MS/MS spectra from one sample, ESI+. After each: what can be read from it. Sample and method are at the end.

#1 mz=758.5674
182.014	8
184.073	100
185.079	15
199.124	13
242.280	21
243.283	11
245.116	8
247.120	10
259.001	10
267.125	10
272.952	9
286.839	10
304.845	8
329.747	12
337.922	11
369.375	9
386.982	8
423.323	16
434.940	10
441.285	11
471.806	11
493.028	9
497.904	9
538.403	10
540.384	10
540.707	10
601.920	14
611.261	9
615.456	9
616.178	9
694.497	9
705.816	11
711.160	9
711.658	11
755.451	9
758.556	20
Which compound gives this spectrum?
phosphatidylcholine; PC 34:2; C42H80NO8P; [M+H]+. Retention time: 8.3 min.
Peak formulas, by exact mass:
- 184.073 C5H15NO4P+
- 247.120 C14H17NO3+•
- 259.001 C9H8O7P+
- 267.125 C17H17NO2+•
- 423.323 C22H48O5P+
- 538.403 C31H57NO4P+
- 540.384 C30H55NO5P+

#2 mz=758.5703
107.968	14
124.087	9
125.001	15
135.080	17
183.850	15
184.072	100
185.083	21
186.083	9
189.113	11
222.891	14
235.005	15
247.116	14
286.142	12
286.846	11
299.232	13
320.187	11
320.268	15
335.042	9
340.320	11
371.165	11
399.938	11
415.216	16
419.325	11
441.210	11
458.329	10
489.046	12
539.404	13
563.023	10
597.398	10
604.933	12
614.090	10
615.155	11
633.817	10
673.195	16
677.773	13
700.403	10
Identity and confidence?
Fragments are those of a phosphatidylcholine. Mass fits PC 34:2, C42H80NO8P, as [M+H]+. Retention time: 8.5 min.
Peak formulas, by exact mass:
- 135.080 C9H11O+
- 184.072 C5H15NO4P+
- 185.083 C12H11NO+•
- 189.113 C9H17O4+
- 320.187 C18H26NO4+
- 340.320 C21H42NO2+
- 539.404 C28H60O7P+

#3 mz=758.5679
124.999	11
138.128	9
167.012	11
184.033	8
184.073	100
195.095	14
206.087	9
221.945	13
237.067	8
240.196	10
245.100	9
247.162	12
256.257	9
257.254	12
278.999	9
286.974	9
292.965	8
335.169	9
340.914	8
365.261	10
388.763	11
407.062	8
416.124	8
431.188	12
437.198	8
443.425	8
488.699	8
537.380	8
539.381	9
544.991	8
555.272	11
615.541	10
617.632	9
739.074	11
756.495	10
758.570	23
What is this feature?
[M+H]+ of PC 34:2, C42H80NO8P (rule-based lipid annotation). Retention time: 8.9 min.
Peak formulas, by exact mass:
- 124.999 C2H6O4P+
- 138.128 C9H16N+
- 184.073 C5H15NO4P+
- 237.067 C12H14O3P+
- 240.196 C14H26NO2+
- 443.425 C31H55O+
- 758.570 C42H81NO8P+ precursor

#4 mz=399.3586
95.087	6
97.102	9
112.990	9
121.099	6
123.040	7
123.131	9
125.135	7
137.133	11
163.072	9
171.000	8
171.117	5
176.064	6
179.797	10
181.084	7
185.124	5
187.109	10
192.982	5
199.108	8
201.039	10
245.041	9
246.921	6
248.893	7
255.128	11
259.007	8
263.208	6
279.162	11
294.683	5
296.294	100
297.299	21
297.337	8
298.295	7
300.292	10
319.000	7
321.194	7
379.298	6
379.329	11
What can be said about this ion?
C23H47N2O3+; most likely C23H46N2O3 as [M+H]+. No structure assigned. Retention time: 6.7 min.
Candidates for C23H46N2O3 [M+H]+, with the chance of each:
- pendecamaine, CCCCCCCCCCCCCCCC(=O)NCCC[N+](C)(C)CC(=O)[O-], p=0.49
- something else, p=0.51
Peak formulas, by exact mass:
- 97.102 C7H13+
- 137.133 C10H17+
- 171.117 C13H15+
- 296.294 C19H38NO+

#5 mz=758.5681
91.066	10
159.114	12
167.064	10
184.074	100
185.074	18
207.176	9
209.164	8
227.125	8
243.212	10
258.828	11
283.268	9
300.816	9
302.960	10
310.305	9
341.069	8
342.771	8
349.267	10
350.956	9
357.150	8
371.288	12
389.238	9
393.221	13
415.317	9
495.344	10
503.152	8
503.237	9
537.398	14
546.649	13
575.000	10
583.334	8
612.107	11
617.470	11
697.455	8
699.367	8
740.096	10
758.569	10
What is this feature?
Fragments are those of a phosphatidylcholine. Mass fits PC 34:2, C42H80NO8P, as [M+H]+. Retention time: 8.9 min.
Peak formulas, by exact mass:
- 184.074 C5H15NO4P+
- 243.212 C18H27+
- 495.344 C25H52O7P+
- 758.569 C42H81NO8P+ precursor

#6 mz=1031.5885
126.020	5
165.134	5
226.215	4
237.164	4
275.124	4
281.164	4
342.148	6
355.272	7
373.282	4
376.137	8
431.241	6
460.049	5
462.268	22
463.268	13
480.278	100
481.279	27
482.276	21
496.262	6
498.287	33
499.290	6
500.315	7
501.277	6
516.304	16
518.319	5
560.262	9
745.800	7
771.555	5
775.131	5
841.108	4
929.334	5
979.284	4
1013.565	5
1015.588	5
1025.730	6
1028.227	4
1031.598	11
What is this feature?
Composition C52H91N2O14S2+; not identified further. Likely class: Steroids and steroid derivatives. Retention time: 4.5 min.
Peak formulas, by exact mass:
- 281.164 C18H21N2O+
- 342.148 C23H20NO2+
- 496.262 C36H34NO+
- 500.315 C33H42NO3+
- 518.319 C22H48NO12+
- 1031.598 C52H91N2O14S2+ precursor

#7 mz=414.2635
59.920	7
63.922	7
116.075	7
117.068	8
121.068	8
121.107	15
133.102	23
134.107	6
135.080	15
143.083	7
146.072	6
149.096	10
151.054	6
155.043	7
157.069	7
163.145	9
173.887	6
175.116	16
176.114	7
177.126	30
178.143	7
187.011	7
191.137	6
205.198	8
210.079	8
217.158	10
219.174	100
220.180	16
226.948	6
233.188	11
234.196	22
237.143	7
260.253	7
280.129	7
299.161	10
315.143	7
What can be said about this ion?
Composition C25H36NO4+; not identified further. Retention time: 6.0 min.
Peak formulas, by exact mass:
- 133.102 C10H13+
- 135.080 C9H11O+
- 149.096 C10H13O+
- 151.054 C12H7+
- 178.143 C8H20NO3+
- 217.158 C15H21O+
- 219.174 C15H23O+

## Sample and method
Sample origin: Mus musculus
Instrument: maXis
Genotype: germ free
Sex: female
Extract: ethanol-water (9:1)
Method: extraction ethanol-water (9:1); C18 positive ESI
Health: healthy
Study: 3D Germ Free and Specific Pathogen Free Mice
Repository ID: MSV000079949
